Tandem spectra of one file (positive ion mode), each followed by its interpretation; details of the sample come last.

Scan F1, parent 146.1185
strong (>30%): 60.081 [C3H10N+ loss of C4H6O2] 87.044 [C4H7O2+ loss of C3H9N] 146.119 [precursor]
Best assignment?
The ion is C7H16NO2+. Retention 1.4 min.
Possible structures for C7H16NO2 [M]+ (probability): Deoxycarnitine, C[N+](C)(C)CCCC(=O)O (0.41) | Acetylcholine, CC(=O)OCC[N+](C)(C)C (0.32) | something else (0.27)

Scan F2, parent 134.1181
strong (>30%): 98.097 [C6H12N+ loss of 2 H2O]
medium (5-30%): 56.048 58.062 70.065 [C4H8N+ loss of C2H8O2] 74.025 76.076 116.107 [C6H14NO+ loss of H2O] 134.120
weak (<5%): 59.049 [C3H7O+ loss of C3H9NO]
Annotation?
Neutral formula C6H15NO2 ([M+H]+); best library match Diisopropanolamine, SMILES CC(O)CNCC(C)O. Retention 1.5 min.

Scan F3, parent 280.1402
strong (>30%): 118.086 [C5H12NO2+] 216.124 [C10H18NO4+ loss of CH2O2 + H2O] 244.117 [C11H18NO5+ loss of 2 H2O] 262.130 [C11H20NO6+ loss of H2O]
medium (5-30%): 59.035 72.082 83.084 84.080 [C5H10N+] 102.090 127.038 130.086 [C6H12NO2+] 133.008 145.052 161.068 164.930 173.040 198.114 [C10H16NO3+ loss of CH6O4] 234.134 [C10H20NO5+ loss of CH2O2]
Which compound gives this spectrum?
Ion C11H22NO7+, likely [M+H]+ of C11H21NO7; structure open. Retention 1.9 min.
Possible structures for C11H21NO7 [M+H]+ (probability): N-(1-Deoxy-1-fructosyl)valine, CC(C)C(NCC1(O)OC(CO)C(O)C1O)C(=O)O (0.15) | CC(C)C(NCC(=O)C(O)C(O)C(O)CO)C(=O)O (0.08) | N-(1-deoxy-fructopyranos-1-yl)-valine betaine, CC(C)C(NCC1(O)OCC(O)C(O)C1O)C(=O)O (0.07) | something else (0.70)

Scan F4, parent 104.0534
strong (>30%): 61.011 [C2H5S+ loss of C2H5N]
medium (5-30%): 56.049 [C3H6N+ loss of CH4S] 60.080 [C3H10N+ loss of CS] 75.098
Best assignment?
The ion is C4H10NS+. May be an in-source fragment. Retention 2.0 min.

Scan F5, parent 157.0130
strong (>30%): 68.998 [C3HO2+ loss of C3H4O3] 111.009 [C5H3O3+ loss of CH2O2]
medium (5-30%): 56.965 139.004
weak (<5%): 55.018 [C3H3O+]
Annotation?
The ion is C6H5O5+. Retention 2.3 min.

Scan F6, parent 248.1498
strong (>30%): 60.081 [C3H10N+] 85.029 [C4H5O2+] 103.039 [C4H7O3+] 189.076 [C8H13O5+ loss of C3H9N] 248.152 [precursor]
medium (5-30%): 58.065 [C3H8N+] 87.044 [C4H7O2+] 124.991
weak (<5%): 108.998
Which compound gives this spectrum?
[M+H]+ of CAR 4:0;O, C11H21NO5 (rule-based lipid annotation). The places of the oxygens and of any double bond are not determined. Retention 2.4 min.

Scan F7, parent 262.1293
strong (>30%): 85.028 [C4H5O2+] 154.004 262.130 [precursor]
medium (5-30%): 60.082 [C3H10N+] 82.020 111.001 112.030 124.992 173.001 173.079 185.046 [C8H9O5+ loss of C3H11NO] 197.995 215.022
weak (<5%): 79.050 157.975 172.017 174.141
What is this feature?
Fragments are those of a acylcarnitine. Mass fits CAR 4:1;O2, C11H19NO6, as [M+H]+. The places of the oxygens and of any double bond are not determined. Retention 2.5 min.

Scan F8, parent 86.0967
strong (>30%): 57.057 69.070 [C5H9+ loss of NH3] 86.097 [precursor]
medium (5-30%): 58.065 [C3H8N+ loss of C2H4] 67.055
What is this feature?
Ion C5H12N+, likely [M+H]+ of C5H11N; structure open. Retention 2.8 min.

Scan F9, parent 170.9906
strong (>30%): 152.980 [C4H2NaO5+ loss of H2O] 170.991 [precursor]
medium (5-30%): 60.986 106.958 114.922 134.940 139.016 153.031 154.921
weak (<5%): 57.044 126.086 137.119 152.921
Best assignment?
Ion C4H4NaO6+, likely [M+Na]+ of C4H4O6; structure open. Retention 3.1 min.
Possible structures for C4H4O6 [M+Na]+ (probability): dihydroxyfumaric acid, O=C(O)C(O)=C(O)C(=O)O (0.36) | dioxetane-3,4-dicarboxylic acid, O=C(O)C1OOC1C(=O)O (0.04) | methanetricarboxylic acid, O=C(O)C(C(=O)O)C(=O)O (0.03) | something else (0.57)

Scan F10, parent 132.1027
strong (>30%): 86.096 [C5H12N+ loss of CH2O2]
medium (5-30%): 55.933 56.940 57.018 59.011 60.957 68.981 72.007 74.932 84.960 85.962 86.954 88.966 90.054 [C3H8NO2+ loss of C3H6] 100.931 101.941 113.940 114.128
Best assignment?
Ion C6H14NO2+, likely [M+H]+ of C6H13NO2; structure open. Retention 3.3 min.
Possible structures for C6H13NO2 [M+H]+ (probability): 2-(propylamino)propanoic acid, CCCNC(C)C(=O)O (0.05) | Leucine, CC(C)CC(N)C(=O)O (0.04) | Isoleucine, CCC(C)C(N)C(=O)O (0.03) | something else (0.88)

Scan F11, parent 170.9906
strong (>30%): 152.981 [C4H2NaO5+ loss of H2O] 170.991 [precursor]
medium (5-30%): 97.098 120.955 126.018 134.942 138.963 [C3NaO5+ loss of CH4O] 138.980 153.030
weak (<5%): 120.979 143.002 152.945
Best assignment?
Ion C4H4NaO6+, likely [M+Na]+ of C4H4O6; structure open. Retention 3.6 min.
Possible structures for C4H4O6 [M+Na]+ (probability): dihydroxyfumaric acid, O=C(O)C(O)=C(O)C(=O)O (0.25) | O=C1OC(O)(O)C(O)=C1O (in silico) (0.06) | something else (0.69)

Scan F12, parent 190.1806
strong (>30%): 190.181 [precursor]
medium (5-30%): 57.071 [C4H9+] 60.082 [C3H10N+] 75.044 [C3H7O2+]
weak (<5%): 57.034 [C3H5O+] 61.085 96.996 126.011 128.945 134.099 136.900 147.089 153.890 154.972 156.977 158.059 172.132 172.889
Identity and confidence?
The ion is C10H24NO2+. Retention 5.0 min.

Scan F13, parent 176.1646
strong (>30%): 58.065 [C3H8N+] 84.080 [C5H10N+ loss of C4H12O2] 102.091 [C5H12NO+ loss of C4H10O] 176.165 [precursor]
medium (5-30%): 57.071 [C4H9+] 84.959 86.097 [C5H12N+ loss of C4H10O2] 87.026 130.984 158.952
weak (<5%): 58.960
Identity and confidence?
Ion C9H22NO2+, likely [M+H]+ of C9H21NO2; structure open. Retention 5.2 min.

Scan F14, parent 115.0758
strong (>30%): 69.070 [C5H9+ loss of CH2O2]
medium (5-30%): 55.055 [C4H7+ loss of C2H4O2] 73.066 [C4H9O+ loss of C2H2O] 84.958 97.065 [C6H9O+ loss of H2O]
weak (<5%): 58.953 68.982
What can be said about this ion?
Ion C6H11O2+, likely [M+H]+ of C6H10O2; structure open. Retention 6.1 min.
Possible structures for C6H10O2 [M+H]+ (probability): Caprolactone, O=C1CCCCCO1 (0.38) | 5-Hexanolide, CC1CCCC(=O)O1 (0.07) | Gamma-Caprolactone, CCC1CCC(=O)O1 (0.05) | something else (0.50)

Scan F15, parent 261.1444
strong (>30%): 84.044 [C4H6NO+] 86.097 [C5H12N+] 130.050 [C5H8NO3+] 132.102 [C6H14NO2+]
medium (5-30%): 56.050 [C3H6N+] 80.946 84.960 86.062 102.055 [C4H8NO2+] 152.105 170.120 192.866 198.114 [C10H16NO3+ loss of CH5NO2] 229.105 243.140 244.119 [C11H18NO5+ loss of NH3]
Annotation?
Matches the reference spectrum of gamma-Glutamylleucine. Formula C11H20N2O5, ion [M+H]+, structure CC(C)CC(N=C(O)CCC(N)C(=O)O)C(=O)O. Isomers are not excluded. Retention 6.3 min.

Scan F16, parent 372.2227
strong (>30%): 73.028 [C3H5O2+] 89.060 [C4H9O2+] 133.086 [C6H13O3+]
medium (5-30%): 73.066 84.080 112.057 177.114 239.153 299.876 327.197
weak (<5%): 322.920
Identity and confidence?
Ion C15H34NO9+, likely [M+NH4]+ of C15H30O9; structure open. Retention 7.8 min.
Possible structures for C15H30O9 [M+NH4]+ (probability): O=COCCOCCOCCOCCOCCOCCOCCO (in silico) (0.22) | O=C(O)CCOCCOCCOCCOCCOCCOCCO (0.05) | something else (0.73)

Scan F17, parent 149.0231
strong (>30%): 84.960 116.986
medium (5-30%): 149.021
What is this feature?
No confident match or formula. Retention 8.7 min.

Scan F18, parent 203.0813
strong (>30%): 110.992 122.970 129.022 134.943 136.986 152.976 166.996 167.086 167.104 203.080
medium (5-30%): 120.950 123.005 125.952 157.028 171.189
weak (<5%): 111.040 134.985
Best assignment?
Unassigned. Retention 9.2 min.

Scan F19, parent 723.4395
strong (>30%): 87.045 [C4H7O2+] 89.060 [C4H9O2+ from *CCOCCO] 133.086 [C6H13O3+ from *CCOCCOCCO]
medium (5-30%): 81.035 [C5H5O+] 83.049 [C5H7O+] 91.056 95.048 107.087 131.070 141.094 146.095 169.096 175.110 176.112 177.112 [C8H17O4+ from *CCOCCOCCOCCO] 523.788 596.038 704.089
Which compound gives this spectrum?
Best structure, with high confidence: HO-PEG16-OH, OCCOCCOCCOCCOCCOCCOCCOCCOCCOCCOCCOCCOCCOCCOCCOCCO (C32H66O17, [M+H]+). Retention 12.2 min.
Possible structures for C32H66O17 [M+H]+ (probability): HO-PEG16-OH, OCCOCCOCCOCCOCCOCCOCCOCCOCCOCCOCCOCCOCCOCCOCCOCCO (1.00) | something else (0.00)

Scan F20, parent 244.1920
strong (>30%): 81.069 95.086 [C7H11+] 121.102 [C9H13+] 163.148 [C12H19+ loss of CH7NO3] 180.175 [C12H22N+ loss of CH2O2 + H2O] 181.159 [C12H21O+ loss of CH5NO2] 208.171 [C13H22NO+ loss of 2 H2O] 226.182 [C13H24NO2+ loss of H2O]
medium (5-30%): 58.065 [C3H8N+] 83.087 [C6H11+] 93.071 97.102 [C7H13+] 107.086 [C8H11+] 110.097 [C7H12N+] 173.133 [C13H17+ loss of H9NO3] 198.182 209.154 [C13H21O2+ loss of H2O + NH3] 244.191 [precursor]
What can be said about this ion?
The ion is C13H26NO3+. Likely class: Fatty Acyls. Retention 13.2 min.

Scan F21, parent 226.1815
strong (>30%): 56.048 67.055 [C5H7+] 81.069 [C6H9+] 83.085 [C6H11+] 84.959 95.086 [C7H11+] 107.084 135.115 163.146 173.132 [C13H17+ loss of 2 H2O + NH3] 180.176 [C12H22N+ loss of CH2O2] 181.158 208.170 [C13H22NO+ loss of H2O]
medium (5-30%): 93.071 [C7H9+] 100.076 [C5H10NO+] 121.100 124.111 226.180 [precursor]
Which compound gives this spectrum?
The ion is C13H24NO2+. Retention 13.2 min.
Possible structures (probability): 13-amino-13-oxotridecanoic acid, NC(=O)CCCCCCCCCCCC(=O)O as [M+H-H2O]+ (in silico) (0.13) | azacyclotetradecane-2,14-dione, O=C1CCCCCCCCCCCC(=O)N1 as [M+H]+ (0.06) | 12-cyanododecanoic acid, N#CCCCCCCCCCCCC(=O)O as [M+H]+ (0.05) | something else (0.76)

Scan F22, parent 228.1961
strong (>30%): 55.055 [C4H7+] 69.071 [C5H9+] 81.070 [C6H9+] 83.086 [C6H11+] 95.085 [C7H11+] 109.101 [C8H13+]
medium (5-30%): 57.068 60.081 [C3H10N+] 84.087 93.069 [C7H9+] 97.101 [C7H13+] 111.079 119.085 [C9H11+] 121.101 [C9H13+] 123.115 133.100 135.119 175.151
Which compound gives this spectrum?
The ion is C13H26NO2+. Retention 13.2 min.
Possible structures for C13H25NO2 [M+H]+ (probability): 13-aminotridec-8-enoic acid, NCCCCC=CCCCCCCC(=O)O (0.35) | something else (0.65)

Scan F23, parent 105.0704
strong (>30%): 77.039 [C6H5+ loss of C2H4] 79.054 [C6H7+ loss of C2H2] 105.069 [precursor]
medium (5-30%): 51.022 [C4H3+ loss of C4H6] 65.041 65.978 103.054
Annotation?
The ion is C8H9+. Retention 13.4 min.

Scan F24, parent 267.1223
strong (>30%): 57.034 [C3H5O+] 69.034 [C4H5O+] 93.069 [C7H9+] 121.065 [C8H9O+]
medium (5-30%): 55.018 [C3H3O+] 59.052 61.031 73.030 81.033 [C5H5O+] 83.049 [C5H7O+] 91.053 98.973 101.058 109.057 111.044 [C6H7O2+] 129.056 [C6H9O3+] 131.082 147.991
Best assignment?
The ion is C14H19O5+. Retention 13.4 min.
Possible structures for C14H20O6 [M+H-H2O]+ (probability): Cc1ccc(C2OC(CO)C(O)C(C(O)CO)O2)cc1 (0.06) | Cc1ccc(C2OCC(O)C(C(O)C(O)CO)O2)cc1 (0.06) | something else (0.88)

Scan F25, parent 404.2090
strong (>30%): 105.070 [C8H9+] 121.065 [C8H9O+]
medium (5-30%): 59.047 69.034 [C4H5O+] 73.029 [C3H5O2+] 81.069 [C6H9+] 83.050 [C5H7O+] 107.051 129.051 147.067 [C6H11O4+] 221.027 227.950 245.126 276.126 340.034 354.921
weak (<5%): 315.005 316.204
What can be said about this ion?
Ion C22H30NO6+, likely [M+NH4]+ of C22H26O6; structure open. Retention 14.1 min.
Possible structures for C22H26O6 [M+NH4]+ (probability): Cc1ccc(C2OC3COC(c4ccc(C)cc4)OC3C(C(O)CO)O2)cc1 (0.27) | Cc1ccc(C2OCC(C(O)C(O)C3COC(c4ccc(C)cc4)O3)O2)cc1 (0.09) | Cc1ccccc1C1OC2COC(c3ccccc3C)OC2C(C(O)CO)O1 (0.04) | Cc1ccc(C2OCC(C3OC(c4ccc(C)cc4)OC3C(O)CO)O2)cc1 (0.03) | something else (0.57)

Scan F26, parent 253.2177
strong (>30%): 55.055 [C4H7+] 57.034 [C3H5O+] 57.070 [C4H9+] 69.070 [C5H9+] 83.085 [C6H11+] 95.082 107.085 [C8H11+] 109.101 [C8H13+] 123.115 129.094 147.117 179.144 [C12H19O+ loss of C4H10O] 183.136 197.120
medium (5-30%): 127.075 [C7H11O2+] 135.118 [C10H15+] 154.996 193.195 [C14H25+ loss of C2H4O2]
What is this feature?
The ion is C16H29O2+. Retention 14.4 min.

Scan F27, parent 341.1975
strong (>30%): 267.124 [C14H19O5+ loss of C4H10O]
medium (5-30%): 57.069 71.049 [C4H7O+] 71.083 83.049 [C5H7O+] 101.059 [C5H9O2+] 107.049 [C7H7O+] 119.072 [C5H11O3+] 137.079 149.061 [C9H9O2+] 161.081 [C7H13O4+] 163.110 323.186 [C18H27O5+ loss of H2O] 341.194 [precursor]
weak (<5%): 191.108 [C12H15O2+]
Which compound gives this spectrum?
Ion C18H29O6+, likely [M+H]+ of C18H28O6; structure open. Likely class: Benzene and substituted derivatives. Retention 14.5 min.
Possible structures for C18H28O6 [M+H]+ (probability): CC(C)(C)c1cc(CCC(=O)OCC(CO)(CO)CO)ccc1O (in silico) (0.21) | something else (0.79)

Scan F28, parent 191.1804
strong (>30%): 107.087 [C8H11+ loss of C6H12] 121.101 [C9H13+ loss of C5H10] 135.117 [C10H15+ loss of C4H8]
medium (5-30%): 55.055 [C4H7+] 57.032 69.070 [C5H9+] 79.054 [C6H7+] 81.066 83.085 [C6H11+] 91.054 [C7H7+] 93.070 [C7H9+ loss of C7H14] 105.070 [C8H9+ loss of C6H14] 131.083 133.100 134.111 148.126 [C11H16+•] 149.097 175.113
Identity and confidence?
The ion is C14H23+. Retention 14.7 min.

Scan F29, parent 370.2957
strong (>30%): 85.028 [C4H5O2+] 130.160 [C8H20N+] 370.297 [precursor]
medium (5-30%): 57.069 [C4H9+] 60.081 [C3H10N+] 71.084 72.092 83.085 [C6H11+] 191.180 [C14H23+] 214.252 [C14H32N+] 215.255 227.125 243.098 258.997 289.005 306.914 311.224 [C18H31O4+ loss of C3H9N] 319.956
Best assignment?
CAR 14:1, C21H39NO4, [M+H]+; acylcarnitine by its class-specific fragments. Retention 14.7 min.

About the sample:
Species: Mus musculus
Acquired on: 6545 Q-TOF LC/MS
Run details: health: healthy; material: bronchoalveolar lavage fluid; latitude and longitude as deposited: 40.00 N, 83.02 W; extract: chloroform-methanol-water (1:3:1); treatment: untreated
Study: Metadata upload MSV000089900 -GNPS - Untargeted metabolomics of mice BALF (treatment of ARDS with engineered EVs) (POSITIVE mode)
